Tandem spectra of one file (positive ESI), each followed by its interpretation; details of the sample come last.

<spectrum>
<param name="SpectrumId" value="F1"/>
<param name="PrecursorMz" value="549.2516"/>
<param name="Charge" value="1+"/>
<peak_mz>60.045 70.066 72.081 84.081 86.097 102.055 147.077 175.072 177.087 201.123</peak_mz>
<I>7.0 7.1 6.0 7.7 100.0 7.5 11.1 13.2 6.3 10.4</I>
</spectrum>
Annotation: C21H37N6O11+; most likely C21H36N6O11 as [M+H]+. No structure assigned. Likely class: Polypeptides. Estimated probability 0.96. RT 36 s.
Peaks:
- 60.045 = C2H6NO+
- 70.066 = C4H8N+
- 72.081 = C4H10N+
- 84.081 = C5H10N+
- 86.097 = C5H12N+
- 102.055 = C4H8NO2+
- 147.077 = C5H11N2O3+
- 175.072 = C6H11N2O4+
- 177.087 = C6H13N2O4+
- 201.123 = C9H17N2O3+

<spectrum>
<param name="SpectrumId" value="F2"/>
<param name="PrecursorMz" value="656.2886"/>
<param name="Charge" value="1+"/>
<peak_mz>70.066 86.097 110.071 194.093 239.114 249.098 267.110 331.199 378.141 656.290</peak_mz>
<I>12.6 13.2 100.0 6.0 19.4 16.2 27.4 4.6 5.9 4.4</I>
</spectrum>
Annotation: C27H42N7O12+; most likely C27H41N7O12 as [M+H]+. No structure assigned. Likely class: Polypeptides. Estimated probability 0.93. RT 44 s.
Peaks:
- 70.066 = C4H8N+
- 86.097 = C5H12N+
- 110.071 = C5H8N3+
- 194.093 = C9H12N3O2+
- 239.114 = C10H15N4O3+
- 267.110 = C11H15N4O4+
- 656.290 = precursor
Candidates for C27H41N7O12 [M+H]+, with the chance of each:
- CC(C)CC(NC(=O)C(CCC(=O)O)NC(=O)C(CCC(=O)O)NC(=O)C(CCC(=O)O)NC(=O)C(N)Cc1cnc[nH]1)C(=O)O (in silico) 5%
- CCC(C)C(NC(=O)C(CCC(=O)O)NC(=O)C(CCC(=O)O)NC(=O)C(CCC(=O)O)NC(=O)C(N)Cc1cnc[nH]1)C(=O)O (in silico) 5%
- other 90%

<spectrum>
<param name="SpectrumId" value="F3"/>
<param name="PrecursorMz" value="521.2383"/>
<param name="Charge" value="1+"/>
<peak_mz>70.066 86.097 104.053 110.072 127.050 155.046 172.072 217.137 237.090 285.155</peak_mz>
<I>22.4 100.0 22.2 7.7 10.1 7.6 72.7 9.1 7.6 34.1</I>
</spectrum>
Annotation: C20H37N6O8S+; most likely C20H36N6O8S as [M+H]+. No structure assigned. Estimated probability 0.95. RT 77 s.
Peaks:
- 70.066 = C4H8N+
- 86.097 = C5H12N+
- 104.053 = C4H10NS+
- 110.072 = C5H8N3+
- 127.050 = C5H7N2O2+
- 155.046 = C6H7N2O3+
- 172.072 = C6H10N3O3+
- 217.137 = C10H21N2OS+

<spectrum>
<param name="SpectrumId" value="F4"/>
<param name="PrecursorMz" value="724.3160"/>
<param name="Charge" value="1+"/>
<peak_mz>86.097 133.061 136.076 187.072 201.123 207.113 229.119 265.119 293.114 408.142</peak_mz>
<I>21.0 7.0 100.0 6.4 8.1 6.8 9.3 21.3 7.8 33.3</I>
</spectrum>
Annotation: C31H46N7O13+; most likely C31H45N7O13 as [M+H]+. No structure assigned. Estimated probability 0.96. RT 110 s.
Peaks:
- 86.097 = C5H12N+
- 133.061 = C4H9N2O3+
- 136.076 = C8H10NO+
- 201.123 = C9H17N2O3+
- 207.113 = C11H15N2O2+

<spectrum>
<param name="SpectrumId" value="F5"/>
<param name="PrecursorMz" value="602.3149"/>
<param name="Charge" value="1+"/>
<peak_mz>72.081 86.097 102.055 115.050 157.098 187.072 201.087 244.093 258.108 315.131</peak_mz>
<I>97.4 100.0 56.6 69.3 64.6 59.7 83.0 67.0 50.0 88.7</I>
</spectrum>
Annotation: C25H44N7O10+; most likely C25H43N7O10 as [M+H]+. No structure assigned. Estimated probability 0.98. RT 114 s.
Peaks:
- 72.081 = C4H10N+
- 86.097 = C5H12N+
- 102.055 = C4H8NO2+
- 115.050 = C4H7N2O2+
- 157.098 = C7H13N2O2+
- 187.072 = C7H11N2O4+
- 201.087 = C8H13N2O4+
- 258.108 = C10H16N3O5+
- 315.131 = C12H19N4O6+

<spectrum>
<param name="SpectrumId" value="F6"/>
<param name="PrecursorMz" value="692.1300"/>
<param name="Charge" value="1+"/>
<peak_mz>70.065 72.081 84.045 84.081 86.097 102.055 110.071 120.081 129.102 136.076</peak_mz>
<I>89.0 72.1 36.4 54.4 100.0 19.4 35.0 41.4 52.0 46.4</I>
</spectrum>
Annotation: Level 4: C18H34N3O23S+. RT 238 s.
Peaks:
- 70.065 = C4H8N+
- 72.081 = C4H10N+
- 84.045 = C4H6NO+
- 84.081 = C5H10N+
- 86.097 = C5H12N+
- 102.055 = C4H8NO2+
- 110.071 = C5H8N3+
- 120.081 = C8H10N+
- 129.102 = C6H13N2O+
- 136.076 = C8H10NO+

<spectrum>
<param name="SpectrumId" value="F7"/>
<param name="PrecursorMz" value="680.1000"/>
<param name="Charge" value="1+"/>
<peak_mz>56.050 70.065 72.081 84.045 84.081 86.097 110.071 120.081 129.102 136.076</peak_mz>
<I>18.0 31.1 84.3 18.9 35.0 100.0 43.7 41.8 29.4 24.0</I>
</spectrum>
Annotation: C20H31N3O19PS+ fits the precursor and fragments; [M+H]+ of C20H30N3O19PS. Structure not assigned. RT 276 s.
Peaks:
- 56.050 = C3H6N+
- 70.065 = C4H8N+
- 72.081 = C4H10N+
- 84.045 = C4H6NO+
- 84.081 = C5H10N+
- 86.097 = C5H12N+
- 110.071 = C5H8N3+
- 120.081 = C8H10N+
- 129.102 = C6H13N2O+
- 136.076 = C8H10NO+

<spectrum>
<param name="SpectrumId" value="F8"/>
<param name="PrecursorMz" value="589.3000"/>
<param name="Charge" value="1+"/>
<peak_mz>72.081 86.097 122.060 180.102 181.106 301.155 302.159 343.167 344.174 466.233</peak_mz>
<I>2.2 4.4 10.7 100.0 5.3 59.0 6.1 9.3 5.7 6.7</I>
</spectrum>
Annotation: C33H41N4O6+; most likely C33H40N4O6 as [M+H]+. No structure assigned. Estimated probability 0.96. RT 305 s.
Peaks:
- 86.097 = C5H12N+
- 122.060 = C7H8NO+
- 180.102 = C10H14NO2+
- 301.155 = C17H21N2O3+
- 343.167 = C19H23N2O4+
- 466.233 = C26H32N3O5+
Candidates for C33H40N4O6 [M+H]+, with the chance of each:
- C=CC1=C(C)C(Cc2[nH]c(Cc3[nH]c(CC4NC(=O)C(C)=C4C=C)c(C)c3CCC(=O)O)c(CCC(=O)O)c2C)NC1=O 23%
- CCC1=C(C)C(=O)NC1=Cc1[nH]c(Cc2[nH]c(C=C3NC(=O)C(C)=C3CC)c(C)c2CCC(=O)O)c(CCC(=O)O)c1C 3%
- C=CC1=C(C)C(Cc2[nH]c(Cc3[nH]c(CC4NC(=O)C(C=C)=C4C)c(C)c3CCC(=O)O)c(CCC(=O)O)c2C)NC1=O (in silico) 3%
- other 71%

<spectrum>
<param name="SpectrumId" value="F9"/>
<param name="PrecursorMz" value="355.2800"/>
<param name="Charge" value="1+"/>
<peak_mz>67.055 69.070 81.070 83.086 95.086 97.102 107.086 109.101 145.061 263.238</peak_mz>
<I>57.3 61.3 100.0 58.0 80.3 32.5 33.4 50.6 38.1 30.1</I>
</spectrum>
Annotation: Best formula C19H40O4 as [M+Na]+; not identified further. RT 358 s.
Peaks:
- 67.055 = C5H7+
- 69.070 = C5H9+
- 81.070 = C6H9+
- 83.086 = C6H11+
- 95.086 = C7H11+
- 97.102 = C7H13+
- 107.086 = C8H11+
- 109.101 = C8H13+
- 263.238 = C18H31O+ (CH9NaO3 lost)

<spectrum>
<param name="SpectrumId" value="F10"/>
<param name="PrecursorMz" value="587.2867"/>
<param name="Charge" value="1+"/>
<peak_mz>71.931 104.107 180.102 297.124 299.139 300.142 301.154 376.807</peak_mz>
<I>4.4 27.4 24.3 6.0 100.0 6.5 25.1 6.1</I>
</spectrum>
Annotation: C33H39N4O6+; most likely C33H38N4O6 as [M+H]+. No structure assigned. Likely class: Tetrapyrroles and derivatives. Estimated probability 0.95. RT 389 s.
Peaks:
- 104.107 = C5H14NO+
- 180.102 = C10H14NO2+
- 297.124 = C17H17N2O3+
- 299.139 = C17H19N2O3+
- 301.154 = C17H21N2O3+
Candidates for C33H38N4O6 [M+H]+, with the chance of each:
- C=CC1=C(C)C(=Cc2[nH]c(Cc3[nH]c(CC4NC(=O)C(C)=C4C=C)c(C)c3CCC(=O)O)c(CCC(=O)O)c2C)NC1=O 44%
- other 56%

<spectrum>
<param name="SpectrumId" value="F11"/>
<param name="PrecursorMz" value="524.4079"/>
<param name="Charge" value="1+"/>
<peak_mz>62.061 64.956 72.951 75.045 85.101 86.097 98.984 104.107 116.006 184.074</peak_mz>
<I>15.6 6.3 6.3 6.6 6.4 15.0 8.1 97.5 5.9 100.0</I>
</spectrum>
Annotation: Ion formula C27H59NO6P+; adduct and structure open. Likely class: Glycerophospholipids. Estimated probability 0.97. RT 503 s.
Peaks:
- 62.061 = C2H8NO+
- 75.045 = C3H7O2+
- 85.101 = C6H13+
- 86.097 = C5H12N+
- 98.984 = H4O4P+
- 104.107 = C5H14NO+
- 184.074 = C5H15NO4P+

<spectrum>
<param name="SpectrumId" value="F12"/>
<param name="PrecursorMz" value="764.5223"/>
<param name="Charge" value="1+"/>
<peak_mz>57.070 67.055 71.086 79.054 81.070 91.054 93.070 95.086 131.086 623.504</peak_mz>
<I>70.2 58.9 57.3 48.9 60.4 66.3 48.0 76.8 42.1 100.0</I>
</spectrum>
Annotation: Fragments are those of a phosphatidylethanolamine. Mass fits PE 38:6, C43H74NO8P, as [M+H]+. RT 529 s.
Peaks:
- 57.070 = C4H9+
- 67.055 = C5H7+
- 71.086 = C5H11+
- 79.054 = C6H7+
- 81.070 = C6H9+
- 91.054 = C7H7+
- 93.070 = C7H9+
- 95.086 = C7H11+
- 131.086 = C10H11+
- 623.504 = C41H67O4+

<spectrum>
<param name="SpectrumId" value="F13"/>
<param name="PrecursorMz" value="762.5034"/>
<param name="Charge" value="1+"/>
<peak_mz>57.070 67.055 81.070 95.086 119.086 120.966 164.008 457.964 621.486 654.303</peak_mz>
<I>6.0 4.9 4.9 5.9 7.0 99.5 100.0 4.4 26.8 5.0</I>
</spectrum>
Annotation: C41H74NNaO8P+; most likely C41H74NO8P as [M+Na]+. No structure assigned. Estimated probability 0.94. RT 551 s.
Peaks:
- 57.070 = C4H9+
- 67.055 = C5H7+
- 81.070 = C6H9+
- 95.086 = C7H11+
- 119.086 = C9H11+
- 164.008 = C2H8NNaO4P+

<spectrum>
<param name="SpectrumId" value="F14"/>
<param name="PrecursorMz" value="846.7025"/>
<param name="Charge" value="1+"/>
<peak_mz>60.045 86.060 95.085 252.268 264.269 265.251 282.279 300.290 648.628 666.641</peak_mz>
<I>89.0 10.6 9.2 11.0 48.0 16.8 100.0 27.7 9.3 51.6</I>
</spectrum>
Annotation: C48H96NO10+; most likely C48H95NO10 as [M+H]+. No structure assigned. Estimated probability 0.96. RT 554 s.
Peaks:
- 60.045 = C2H6NO+
- 86.060 = C4H8NO+
- 95.085 = C7H11+
- 252.268 = C17H34N+
- 264.269 = C18H34N+
- 282.279 = C18H36NO+
- 300.290 = C18H38NO2+
- 648.628 = C42H82NO3+
- 666.641 = C42H84NO4+

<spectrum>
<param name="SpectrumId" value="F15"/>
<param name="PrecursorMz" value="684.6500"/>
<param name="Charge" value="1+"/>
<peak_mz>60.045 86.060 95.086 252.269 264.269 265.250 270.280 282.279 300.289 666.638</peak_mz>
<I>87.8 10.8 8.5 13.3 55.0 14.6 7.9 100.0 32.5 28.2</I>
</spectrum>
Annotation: Ion formula C42H86NO5+; adduct and structure open. Estimated probability 1.00. RT 557 s.
Peaks:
- 60.045 = C2H6NO+
- 86.060 = C4H8NO+
- 95.086 = C7H11+
- 252.269 = C17H34N+
- 264.269 = C18H34N+
- 270.280 = C17H36NO+
- 282.279 = C18H36NO+
- 300.289 = C18H38NO2+
- 666.638 = C42H84NO4+ (H2O lost)

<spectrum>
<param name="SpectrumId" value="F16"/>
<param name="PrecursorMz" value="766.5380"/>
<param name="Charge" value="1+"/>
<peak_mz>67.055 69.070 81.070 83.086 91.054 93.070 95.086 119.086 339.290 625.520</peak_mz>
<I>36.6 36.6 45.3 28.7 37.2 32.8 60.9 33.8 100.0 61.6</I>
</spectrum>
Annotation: phosphatidylethanolamine; PE 38:5; C43H76NO8P; [M+H]+. RT 559 s.
Peaks:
- 67.055 = C5H7+
- 69.070 = C5H9+
- 81.070 = C6H9+
- 83.086 = C6H11+
- 91.054 = C7H7+
- 93.070 = C7H9+
- 95.086 = C7H11+
- 119.086 = C9H11+
- 339.290 = C21H39O3+
- 625.520 = C41H69O4+

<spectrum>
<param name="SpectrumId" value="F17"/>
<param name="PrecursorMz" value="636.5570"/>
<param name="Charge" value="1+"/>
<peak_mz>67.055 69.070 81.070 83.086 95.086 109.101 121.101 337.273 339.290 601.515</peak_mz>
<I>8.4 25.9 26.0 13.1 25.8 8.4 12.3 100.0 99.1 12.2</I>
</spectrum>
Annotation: Level 3: DG 18:1_18:2 | C39H70O5 | [M+NH4]+. RT 656 s.
Peaks:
- 67.055 = C5H7+
- 69.070 = C5H9+
- 81.070 = C6H9+
- 83.086 = C6H11+
- 95.086 = C7H11+
- 109.101 = C8H13+
- 121.101 = C9H13+
- 337.273 = C21H37O3+
- 339.290 = C21H39O3+

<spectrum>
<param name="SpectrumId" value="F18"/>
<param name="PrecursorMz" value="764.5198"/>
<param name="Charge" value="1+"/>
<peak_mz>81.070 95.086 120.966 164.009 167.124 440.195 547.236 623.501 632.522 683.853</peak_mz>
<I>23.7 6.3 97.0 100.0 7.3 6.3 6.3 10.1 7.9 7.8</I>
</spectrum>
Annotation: [M+Na]+ of PE 36:3, C41H76NO8P. Estimated probability 0.92. RT 703 s.
Peaks:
- 81.070 = C6H9+
- 95.086 = C7H11+
- 164.009 = C2H8NNaO4P+
- 623.501 = C39H68NaO4+
- 632.522 = C37H71NNaO5+

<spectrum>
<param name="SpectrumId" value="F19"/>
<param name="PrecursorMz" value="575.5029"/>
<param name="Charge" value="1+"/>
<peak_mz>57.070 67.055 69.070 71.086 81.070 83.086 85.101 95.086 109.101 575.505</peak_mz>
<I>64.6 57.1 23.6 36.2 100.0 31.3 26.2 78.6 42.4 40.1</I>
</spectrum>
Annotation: Ion formula C37H67O4+; adduct and structure open. Estimated probability 1.00. RT 704 s.
Peaks:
- 57.070 = C4H9+
- 67.055 = C5H7+
- 69.070 = C5H9+
- 71.086 = C5H11+
- 81.070 = C6H9+
- 83.086 = C6H11+
- 85.101 = C6H13+
- 95.086 = C7H11+
- 109.101 = C8H13+
- 575.505 = precursor

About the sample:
Source: Mus musculus
Mass spectrometer: Q Exactive
Extract: methanol-water (1:1)
Method: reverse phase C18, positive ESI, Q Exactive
Material: ileum
Title: ABX 3D Mouse Plates 1-16
